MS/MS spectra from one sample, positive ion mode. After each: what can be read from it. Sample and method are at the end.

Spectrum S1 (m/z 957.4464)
strong (>30%): 317.175 [C19H25O4+] 281.153 [C19H21O2+] 299.163 [C19H23O3+]
medium (5-30%): 318.177 107.044 187.110 [C13H15O+] 282.156 133.063 [C9H9O+] 300.166 479.230
weak (<5%): 147.077 319.180 108.046 121.058 151.074 480.232 188.113
Assignment: The ion is C50H69O18+. It comes off at 2.8 min.
Chance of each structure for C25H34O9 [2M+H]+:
OCC1OC(OC(CCc2ccc(O)cc2)CC(O)CCc2ccc(O)cc2)C(O)C(O)C1O, p=0.30
other, p=0.70

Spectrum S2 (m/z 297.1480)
strong (>30%): 297.148 [precursor] 279.138 [C19H19O2+ (loss of H2O)] 237.090 [C16H13O2+ (loss of C3H8O)]
medium (5-30%): 223.074 [C15H11O2+ (loss of C4H10O)] 211.072 [C14H11O2+ (loss of C5H10O)] 280.139 251.105 [C17H15O2+ (loss of C2H6O)] 261.126 [C19H17O+ (loss of 2 H2O)] 199.073 [C13H11O2+ (loss of C6H10O)] 99.076
weak (<5%): 225.089 [C15H13O2+ (loss of C4H8O)] 295.162 238.093 213.089 [C14H13O2+ (loss of C5H8O)] 219.077 [C16H11O+ (loss of C3H10O2)] 250.099 181.061 233.098 141.090 [C8H13O2+ (loss of C11H8O)] 209.092 211.132 212.078 218.071 277.165 251.146 224.075 197.050 195.079 [C14H11O+ (loss of C5H10O2)]
Assignment: The ion is C19H21O3+. It comes off at 2.9 min.

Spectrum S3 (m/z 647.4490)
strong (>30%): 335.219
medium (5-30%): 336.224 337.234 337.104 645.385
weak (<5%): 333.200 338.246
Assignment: The ion is C36H64NaO8+. It comes off at 4.1 min.

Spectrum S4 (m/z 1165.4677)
strong (>30%): 249.111 [C14H17O4+] 267.122 [C14H19O5+]
medium (5-30%): 250.115 268.125 251.125 [C14H19O4+] 421.184 [C22H29O8+]
weak (<5%): 429.174 269.129 411.169 541.191 422.189
Assignment: The ion is C56H77O26+. Likely class: Lignan glycosides. It comes off at 2.5 min.
Chance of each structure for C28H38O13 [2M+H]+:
Lyoniresinol 9'-glucoside, COc1cc(C2c3c(cc(OC)c(O)c3OC)CC(CO)C2COC2OC(CO)C(O)C(O)C2O)cc(OC)c1O, p=0.30
Lyoniresinol 9-glucoside, COc1cc(C2c3c(cc(OC)c(O)c3OC)CC(COC3OC(CO)C(O)C(O)C3O)C2CO)cc(OC)c1O, p=0.12
COc1cc(C2c3c(cc(OC)c(OC)c3O)CC(COC3OC(CO)C(O)C(O)C3O)C2CO)cc(O)c1OC, p=0.03
other, p=0.55

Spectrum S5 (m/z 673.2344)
strong (>30%): 181.048 [C9H9O4+]
medium (5-30%): 343.102 [C15H19O9+] 199.059 [C9H11O5+] 182.052 325.092 [C15H17O8+] 185.078 [C9H13O4+] 671.347 313.129 [C15H21O7+] 344.107
weak (<5%): 251.092 [C13H15O5+] 295.121 197.077 409.184 277.104
Assignment: C30H41O17+; most likely C30H40O17 as [M+H]+. No structure assigned. Likely class: Tannins. It comes off at 2.7 min.

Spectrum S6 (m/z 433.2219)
strong (>30%): 307.170 [C21H23O2+ (loss of C3H10O5)] 361.179 [C24H25O3+ (loss of H8O4)]
medium (5-30%): 349.178 [C23H25O3+ (loss of CH8O4)] 131.048 [C9H7O+] 308.174 107.044 187.108 173.095 [C12H13O+] 173.058 [C11H9O2+] 433.221 [precursor] 213.124 133.059 203.067 147.078 [C10H11O+] 89.054 189.126 [C13H17O+] 159.074 133.080 239.091 [C12H15O5+ (loss of C12H18O2)] 379.185 [C24H27O4+ (loss of 3 H2O)] 233.072 431.237 187.077 [C12H11O2+] 309.176 166.089 243.102 [C15H15O3+ (loss of C9H18O4)] 146.092 362.181
Assignment: C24H33O7+; most likely C24H32O7 as [M+H]+. No structure assigned. It comes off at 3.0 min.

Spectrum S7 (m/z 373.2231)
strong (>30%): 295.190 [C17H27O4+ (loss of C2H6O3)] 209.117 [C12H17O3+ (loss of C7H16O4)] 373.223 [precursor]
medium (5-30%): 210.121 354.237 355.206 [C19H31O6+ (loss of H2O)] 359.249 371.109 296.193 129.087 245.137 [C12H21O5+ (loss of C7H12O2)] 277.185 143.103 175.095 [C8H15O4+ (loss of C11H18O3)] 181.120 [C11H17O2+ (loss of C8H16O5)] 167.102 339.219 198.120 111.077 149.057 213.157 155.106 [C9H15O2+] 98.099 153.085 185.118 [C10H17O3+ (loss of C9H16O4)] 235.128 283.109 189.105
Assignment: The ion is C19H33O7+. This ion alone may not settle the call. It comes off at 3.3 min.

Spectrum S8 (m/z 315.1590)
strong (>30%): 279.137 [C19H19O2+ (loss of 2 H2O)] 297.148 [C19H21O3+ (loss of H2O)] 237.090 [C16H13O2+ (loss of C3H10O2)] 199.074 [C13H11O2+ (loss of C6H12O2)] 223.074 211.073 [C14H11O2+ (loss of C5H12O2)]
medium (5-30%): 149.055 251.105 [C17H15O2+ (loss of C2H8O2)] 280.141 261.126 [C19H17O+ (loss of 3 H2O)] 298.152 213.089 [C14H13O2+ (loss of C5H10O2)] 224.077 99.074 219.083 299.147 220.091 209.100 214.093 212.073 238.096 296.184 197.053 263.124 181.061 225.090 [C15H13O2+ (loss of C4H10O2)] 299.183 209.150
Assignment: C19H23O4+; most likely C19H22O4 as [M+H]+. No structure assigned. It comes off at 2.9 min.
Chance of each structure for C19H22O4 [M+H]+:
Oc1ccc2cc1-c1cc(ccc1O)CCC(O)CC(O)CC2, p=0.39
other, p=0.61

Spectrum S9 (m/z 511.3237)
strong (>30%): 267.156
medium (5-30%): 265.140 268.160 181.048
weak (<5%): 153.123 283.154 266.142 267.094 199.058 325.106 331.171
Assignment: The ion is C26H48NaO8+. It comes off at 2.6 min.

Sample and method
Species: Homo sapiens
Acquired on: maXis
Study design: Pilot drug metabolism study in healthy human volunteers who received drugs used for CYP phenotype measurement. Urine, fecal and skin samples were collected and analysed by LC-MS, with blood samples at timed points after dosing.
Material: skin
Clinical group: healthy
Data set: DrugMetabolism
Repository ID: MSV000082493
